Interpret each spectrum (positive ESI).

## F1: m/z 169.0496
strong (>30%): 109.0285 [C6H5O2+] 123.0806 141.0547 [C7H9O3+] 169.0497 [C8H9O4+ precursor]
medium (5-30%): 81.0701 [C6H9+] 95.0857 109.0649 111.0442 [C6H7O2+] 126.0313 [C6H6O3+•] 151.0755
Assignment: Ion C8H9O4+, likely [M+H]+ of C8H8O4; structure open. (p = 0.96). Eluted at 8.5 min.
Chance of each structure for C8H8O4 [M+H]+: 2,6-Dimethoxyquinone, COC1=CC(=O)C=C(OC)C1=O: 18%; 2,5-Dimethoxy-1,4-benzoquinone, COC1=CC(=O)C(OC)=CC1=O: 14%; 4,5-dimethoxycyclohexa-3,5-diene-1,2-dione, COC1=CC(=O)C(=O)C=C1OC: 5%; 3,5-dimethoxycyclohexa-3,5-diene-1,2-dione, COC1=CC(=O)C(=O)C(OC)=C1: 4%; not listed: 59%

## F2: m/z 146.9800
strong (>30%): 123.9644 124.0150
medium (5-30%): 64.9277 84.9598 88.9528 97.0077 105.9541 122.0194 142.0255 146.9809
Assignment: No annotation. Eluted at 8.2 min.

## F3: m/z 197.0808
strong (>30%): 73.0287 [C3H5O2+] 125.0598 [C7H9O2+] 137.0598 [C8H9O2+] 151.0391 [C8H7O3+] 179.0709 [C10H11O3+] 179.1072
medium (5-30%): 95.0855 [C7H11+] 133.1011 151.0753 [C9H11O2+] 179.0927
Assignment: Ion formula C10H13O4+; adduct and structure open. (p = 1.00). Eluted at 8.6 min.
Chance of each structure for C10H12O4 [M+H]+: Cantharidin, CC12C(=O)OC(=O)C1(C)C1CCC2O1: 35%; Curvulide B1, CC1OC(=O)C=CC(O)C=CC2OC12: 5%; not listed: 60%

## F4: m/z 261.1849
strong (>30%): 261.1848 [C17H25O2+ precursor]
medium (5-30%): 57.0704 [C4H9+] 205.1227 [C13H17O2+]
weak (<5%): 95.9117 106.9937 121.1009 149.0235 185.2249 256.2803
Assignment: Ion formula C17H25O2+; adduct and structure open. (p = 0.99). Eluted at 8.8 min.

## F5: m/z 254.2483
strong (>30%): 69.0703 [C5H9+] 83.0858 [C6H11+] 212.2375 [C14H30N+] 254.2478 [C16H32NO+ precursor]
medium (5-30%): 57.0705 [C4H9+] 60.0449 [C2H6NO+] 97.1013 [C7H13+] 111.1168 [C8H15+]
weak (<5%): 55.0549 [C4H7+] 71.0861 [C5H11+]
Assignment: Ion C16H32NO+, likely [M+H]+ of C16H31NO; structure open. (p = 0.80). Eluted at 7.6 min.

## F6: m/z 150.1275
strong (>30%): 67.0295 91.0543 [C7H7+] 150.1279 [C10H16N+ precursor]
medium (5-30%): 58.0656 [C3H8N+] 68.0328 108.0684 109.0761 110.0715
weak (<5%): 106.0733 111.0793
Assignment: Ion formula C10H16N+; adduct and structure open. Likely class: Benzene and substituted derivatives. (p = 1.00). Eluted at 7.5 min.

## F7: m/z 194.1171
strong (>30%): 135.0441 [C8H7O2+] 194.1176 [C11H16NO2+ precursor]
medium (5-30%): 58.0656 [C3H8N+] 109.9586 111.9684 129.9792 141.9704 142.9785 170.9730
weak (<5%): 153.9486
Assignment: Ion formula C11H16NO2+; adduct and structure open. (p = 0.99). Eluted at 8.0 min.
Chance of each structure: 4-[2-(methylamino)propyl]benzoic acid, CNC(C)Cc1ccc(C(=O)O)cc1 as [M+H]+: 6%; 3,4-Methylenedioxy-N-methylamphetamine (MDMA), CNC(C)Cc1ccc2c(c1)OCO2 as [M+H]+: 6%; (4-carboxyphenyl)methyl-trimethylazanium, C[N+](C)(C)Cc1ccc(C(=O)O)cc1 as [M]+: 5%; not listed: 83%

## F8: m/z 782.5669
strong (>30%): 86.0965 [C5H12N+] 146.9818 [C2H5NaO4P+]
medium (5-30%): 57.0704 [C4H9+] 69.0702 [C5H9+] 71.0858 [C5H11+] 81.0701 [C6H9+] 83.0857 [C6H11+] 95.0856 [C7H11+] 184.0733 599.5012
Assignment: [M+Na]+ of PC 34:1, C42H82NO8P. (p = 0.93). Eluted at 7.7 min.

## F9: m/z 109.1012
strong (>30%): 67.0546 [C5H7+] 67.9353 81.0702 [C6H9+] 109.1013 [C8H13+ precursor]
medium (5-30%): 68.9353 79.0546 [C6H7+] 87.0043
weak (<5%): 55.0548 [C4H7+] 81.0338
Assignment: Ion formula C8H13+; adduct and structure open. (p = 0.98). Eluted at 8.6 min.
Chance of each structure for C8H12 [M+H]+: 4-Vinylcyclohexene, C=CC1CC=CCC1: 6%; 1,3-Octadiene, C1=CCCCCC=C1: 4%; not listed: 90%

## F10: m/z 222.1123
strong (>30%): 58.0656 [C3H8N+] 119.0492 [C8H7O+] 178.1226 [C11H16NO+] 222.1126 [C12H16NO3+ precursor]
medium (5-30%): 91.0543 [C7H7+] 111.9684 135.0440 [C8H7O2+] 157.9741 163.0388 [C9H7O3+] 198.0185
Assignment: Ion formula C12H16NO3+; adduct and structure open. (p = 1.00). Eluted at 8.1 min.
Chance of each structure for C12H16NO3 [M]+: C[N+](C)(C)CC(=O)c1ccc(C(=O)O)cc1 (in silico): 10%; C[N+](C)(C)C(C(=O)O)C(=O)c1ccccc1 (in silico): 10%; not listed: 80%

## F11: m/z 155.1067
strong (>30%): 67.0546 [C5H7+] 81.0701 [C6H9+] 95.0492 [C6H7O+] 95.0856 [C7H11+] 109.1013 [C8H13+] 113.9638 131.9743 149.9616
medium (5-30%): 72.9375 85.0286 [C4H5O2+]
Assignment: Ion formula C9H15O2+; adduct and structure open. (p = 1.00). Eluted at 8.5 min.
Chance of each structure: 5-pentyl-3H-furan-2-one, CCCCCC1=CCC(=O)O1 as [M+H]+: 5%; 4-oxononanoic acid, CCCCCC(=O)CCC(=O)O as [M+H-H2O]+: 5%; not listed: 90%

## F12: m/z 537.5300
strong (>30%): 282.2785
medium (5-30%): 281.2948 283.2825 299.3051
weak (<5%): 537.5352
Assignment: No annotation. Eluted at 7.6 min.

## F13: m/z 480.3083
strong (>30%): 339.2898 [C21H39O3+]
medium (5-30%): 67.0546 [C5H7+] 69.0703 [C5H9+] 81.0701 [C6H9+] 83.0857 [C6H11+] 95.0856 [C7H11+] 97.1013 [C7H13+] 109.1013 [C8H13+] 121.1012 135.1169 [C10H15+]
Assignment: lysophosphatidylethanolamine; LPE 18:1; C23H46NO7P; [M+H]+. Eluted at 7.7 min.

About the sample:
Species: Homo sapiens
Instrument: Q Exactive
Preparation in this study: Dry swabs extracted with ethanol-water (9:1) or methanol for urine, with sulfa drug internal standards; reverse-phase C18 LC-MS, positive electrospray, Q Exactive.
Clinical group: healthy
Material: nasal cavity
Method: C18 positive ESI, Q Exactive
Extract: ethanol-water (9:1)
Dataset: Amerindians UrbanizationGradient
Keywords: feces, urine, skin, urban
Repository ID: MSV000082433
